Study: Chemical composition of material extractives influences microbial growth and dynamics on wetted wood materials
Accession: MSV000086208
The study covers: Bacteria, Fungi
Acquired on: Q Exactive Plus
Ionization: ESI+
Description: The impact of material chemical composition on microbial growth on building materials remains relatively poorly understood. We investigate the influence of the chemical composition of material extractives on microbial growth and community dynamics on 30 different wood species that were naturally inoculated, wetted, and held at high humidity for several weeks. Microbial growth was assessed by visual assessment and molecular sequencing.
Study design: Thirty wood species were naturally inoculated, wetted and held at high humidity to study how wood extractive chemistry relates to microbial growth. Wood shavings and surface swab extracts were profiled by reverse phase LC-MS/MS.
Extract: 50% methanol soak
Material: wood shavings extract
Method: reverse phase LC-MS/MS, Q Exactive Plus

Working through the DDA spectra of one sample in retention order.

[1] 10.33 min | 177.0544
73.065 88
75.026 74
117.070 51
118.031 90
145.065 52
147.044 171 C9H7O2+ (CH2O lost)
149.023 999 C8H5O3+ (C2H4 lost)
150.027 54
162.031 111
177.054 233 C10H9O3+ precursor
-> Tentative composition C10H9O3+. Estimated probability 0.76.

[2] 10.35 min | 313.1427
74.096 193
91.054 999 C7H7+
149.023 455 C8H5O3+
-> [M+H]+ of C19H20O4: Benzyl butyl phthalate, CCCCOC(=O)c1ccccc1C(=O)OCc1ccccc1, or an isomer much like it. Class: Benzene and substituted derivatives. Estimated probability 0.91.
Ranked candidates for C19H20O4 [M+H]+: Benzyl butyl phthalate, CCCCOC(=O)c1ccccc1C(=O)OCc1ccccc1: 0.91; something else: 0.09

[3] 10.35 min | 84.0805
56.050 915 C3H6N+ (C2H4 lost)
64.016 188
79.946 196
84.080 999 C5H10N+ precursor
-> Ion C5H10N+, likely [M+H]+ of C5H9N; structure open. Estimated probability 0.95.
Ranked candidates for C5H9N [M+H]+: Pentanenitrile, CCCCC#N: 0.25; 2-Methylbutyronitrile, CCC(C)C#N: 0.06; 1-methyl-1-azaspiro[2.2]pentane, CN1CC12CC2: 0.06; something else: 0.63

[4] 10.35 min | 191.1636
57.070 160 C4H9+
59.049 999 C3H7O+
73.065 78 C4H9O+
101.060 90 C5H9O2+ (C5H14O lost)
108.904 100
149.023 466
150.027 90
-> Ion C10H23O3+, likely [M+H]+ of C10H22O3; structure open. Class: Organooxygen compounds. Estimated probability 0.97.
Ranked candidates for C10H22O3 [M+H]+: 1-(1-butoxypropan-2-yloxy)propan-2-ol, CCCCOCC(C)OCC(C)O: 0.17; 3-(3-butoxypropoxy)propan-1-ol, CCCCOCCCOCCCO (in silico): 0.03; something else: 0.80

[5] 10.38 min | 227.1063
113.964 207
133.028 164 C8H5O2+ (C7H10 lost)
157.065 392 C11H9O+ (C4H6O lost)
159.043 324 C10H7O2+ (C5H8 lost)
185.059 917 C12H9O2+ (C3H6 lost)
186.221 288
187.039 729
199.112 195 C14H15O+ (CO lost)
209.096 286 C15H13O+ (H2O lost)
227.106 999 C15H15O2+ precursor
-> Ion C15H15O2+, likely [M+H]+ of C15H14O2; structure open. Estimated probability 0.93.
Ranked candidates for C15H14O2 [M+H]+: Deoxylapachol, CC(C)=CCC1=CC(=O)c2ccccc2C1=O: 0.35; 2-(2-methylbut-3-en-2-yl)naphthalene-1,4-dione, C=CC(C)(C)C1=CC(=O)c2ccccc2C1=O: 0.15; something else: 0.50

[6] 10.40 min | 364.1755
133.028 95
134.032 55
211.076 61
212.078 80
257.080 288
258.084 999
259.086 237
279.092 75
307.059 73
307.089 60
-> Not annotated.

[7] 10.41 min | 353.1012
131.049 68 C9H7O+
135.044 999 C8H7O2+
136.047 41
149.023 126 C8H5O3+
173.060 49 C11H9O2+
201.054 256 C12H9O3+
203.070 49 C12H11O3+
311.089 145 C18H15O5+ (C2H2O lost)
323.091 50 C19H15O5+ (CH2O lost)
353.102 71 C20H17O6+ precursor
-> Composition C20H17O6+; not identified further. Estimated probability 0.99.
Ranked candidates for C20H18O7 [M+H-H2O]+: Sesaminone, O=C(c1ccc2c(c1)OCO2)C1COC(c2ccc3c(c2)OCO3)C1CO: 0.13; paulownin, OC12COC(c3ccc4c(c3)OCO4)C1COC2c1ccc2c(c1)OCO2: 0.09; 4-Hydroxysesamin, OC1OC(c2ccc3c(c2)OCO3)C2COC(c3ccc4c(c3)OCO4)C12: 0.08; OC1(c2ccc3c(c2)OCO3)OCC2C(c3ccc4c(c3)OCO4)OCC21 (in silico): 0.04; something else: 0.66

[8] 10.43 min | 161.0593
103.054 473 C8H7+ (C2H2O2 lost)
131.049 999 C9H7O+ (CH2O lost)
132.052 76
161.059 263 C10H9O2+ precursor
-> Composition C10H9O2+; not identified further. Estimated probability 1.00.

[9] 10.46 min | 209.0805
59.049 217 C3H7O+
84.960 353
149.023 499 C8H5O3+ (C3H8O lost)
153.054 185 C8H9O3+ (C3H4O lost)
153.127 221
168.078 999
177.054 314 C10H9O3+ (CH4O lost)
191.070 372 C11H11O3+ (H2O lost)
194.094 230
209.080 182 C11H13O4+ precursor
-> Composition C11H13O4+; not identified further. Estimated probability 1.00.

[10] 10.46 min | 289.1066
163.039 360 C9H7O3+
167.085 327 C13H11+
171.080 512 C12H11O+
195.080 879 C14H11O+ (C2H6O4 lost)
211.075 814 C14H11O2+ (C2H6O3 lost)
213.091 394 C14H13O2+ (C2H4O3 lost)
239.070 650 C15H11O3+ (CH6O2 lost)
257.080 999 C15H13O4+ (CH4O lost)
271.096 397 C16H15O4+ (H2O lost)
273.071 388
-> Ion C16H17O5+, likely [M+H]+ of C16H16O5; structure open. Estimated probability 0.95.

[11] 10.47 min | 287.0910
226.062 52
243.065 212 C14H11O4+ (C2H4O lost)
244.073 106
272.068 492
273.071 37
287.091 999 C16H15O5+ precursor
-> Composition C16H15O5+; not identified further. Estimated probability 0.99.

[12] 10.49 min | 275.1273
133.028 152 C8H5O2+
159.044 80 C10H7O2+
171.044 120 C11H7O2+
173.059 290 C11H9O2+
185.059 101 C12H9O2+ (C4H10O2 lost)
187.039 346 C11H7O3+ (C5H12O lost)
201.054 999 C12H9O3+ (C4H10O lost)
225.091 414 C15H13O2+ (CH6O2 lost)
243.101 167 C15H15O3+ (CH4O lost)
257.117 121 C16H17O3+ (H2O lost)
-> Composition C16H19O4+; not identified further. Estimated probability 1.00.

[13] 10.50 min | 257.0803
133.028 202 C8H5O2+
171.080 216 C12H11O+ (C3H2O3 lost)
195.080 195 C14H11O+ (CH2O3 lost)
197.060 273 C13H9O2+ (C2H4O2 lost)
201.054 176 C12H9O3+ (C3H4O lost)
211.075 322 C14H11O2+ (CH2O2 lost)
225.054 193 C14H9O3+ (CH4O lost)
229.086 211 C14H13O3+ (CO lost)
239.070 294 C15H11O3+ (H2O lost)
257.080 999 C15H13O4+ precursor
-> Composition C15H13O4+; not identified further. Estimated probability 0.99.

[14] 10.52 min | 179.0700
55.018 92 C3H3O+
56.965 120
105.070 99 C8H9+ (C2H2O3 lost)
113.964 110
119.049 194 C8H7O+ (C2H4O2 lost)
133.065 210 C9H9O+ (CH2O2 lost)
147.044 999 C9H7O2+ (CH4O lost)
148.047 91
161.059 608 C10H9O2+ (H2O lost)
179.071 568 C10H11O3+ precursor
-> Level 3: C10H10O3 | [M+H]+ | Coniferyl aldehyde or isomer | COc1cc(C=CC=O)ccc1O. Compound class: Benzenoids / Phenols.

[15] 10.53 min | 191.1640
57.070 175 C4H9+
59.049 999 C3H7O+
73.065 105 C4H9O+
101.059 111 C5H9O2+ (C5H14O lost)
107.085 79 C8H11+ (C2H12O3 lost)
108.904 88
135.080 102
135.117 223
149.023 391
150.026 142
-> Ion C10H23O3+, likely [M+H]+ of C10H22O3; structure open. Class: Organooxygen compounds. Estimated probability 0.94.
Ranked candidates for C10H22O3 [M+H]+: 1-(1-butoxypropan-2-yloxy)propan-2-ol, CCCCOCC(C)OCC(C)O: 0.17; 3-(3-butoxypropoxy)propan-1-ol, CCCCOCCCOCCCO (in silico): 0.03; something else: 0.80

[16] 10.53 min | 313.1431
91.054 999 C7H7+
149.023 480 C8H5O3+
151.039 114 C8H7O3+
-> [M+H]+ of C19H20O4: Benzyl butyl phthalate, CCCCOC(=O)c1ccccc1C(=O)OCc1ccccc1, or an isomer much like it. Class: Benzene and substituted derivatives. Estimated probability 0.97.
Ranked candidates for C19H20O4 [M+H]+: Benzyl butyl phthalate, CCCCOC(=O)c1ccccc1C(=O)OCc1ccccc1: 0.48; something else: 0.52

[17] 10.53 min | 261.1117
75.026 153
159.044 130 C10H7O2+
183.044 110 C12H7O2+ (C3H10O2 lost)
183.080 106
187.039 999 C11H7O3+ (C4H10O lost)
188.042 56
201.055 190 C12H9O3+ (C3H8O lost)
225.091 332 C15H13O2+ (2 H2O lost)
243.101 720 C15H15O3+ (H2O lost)
244.105 123
-> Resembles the [M+H]+ spectrum of Lapachol (CC(C)=CCC1=C(O)C(=O)c2ccccc2C1=O, m/z 243.1016); the precursor differs by +H2O. Ion formula C15H17O4+. The formula is firmer than the structure.

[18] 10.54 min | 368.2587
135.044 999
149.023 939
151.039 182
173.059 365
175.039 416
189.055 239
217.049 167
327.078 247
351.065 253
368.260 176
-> Not annotated.

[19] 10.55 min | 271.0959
163.038 207 C9H7O3+
183.080 215 C13H11O+ (C3H4O3 lost)
195.080 289 C14H11O+ (C2H4O3 lost)
211.075 725 C14H11O2+ (C2H4O2 lost)
225.090 357 C15H13O2+ (CH2O2 lost)
228.078 319
229.085 999 C14H13O3+ (C2H2O lost)
239.070 638 C15H11O3+ (CH4O lost)
253.085 736 C16H13O3+ (H2O lost)
257.080 390 C15H13O4+ (CH2 lost)
-> Composition C16H15O4+; not identified further. Estimated probability 1.00.

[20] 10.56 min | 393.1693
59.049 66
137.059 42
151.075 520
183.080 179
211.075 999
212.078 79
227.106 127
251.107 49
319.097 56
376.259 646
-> Unassigned.
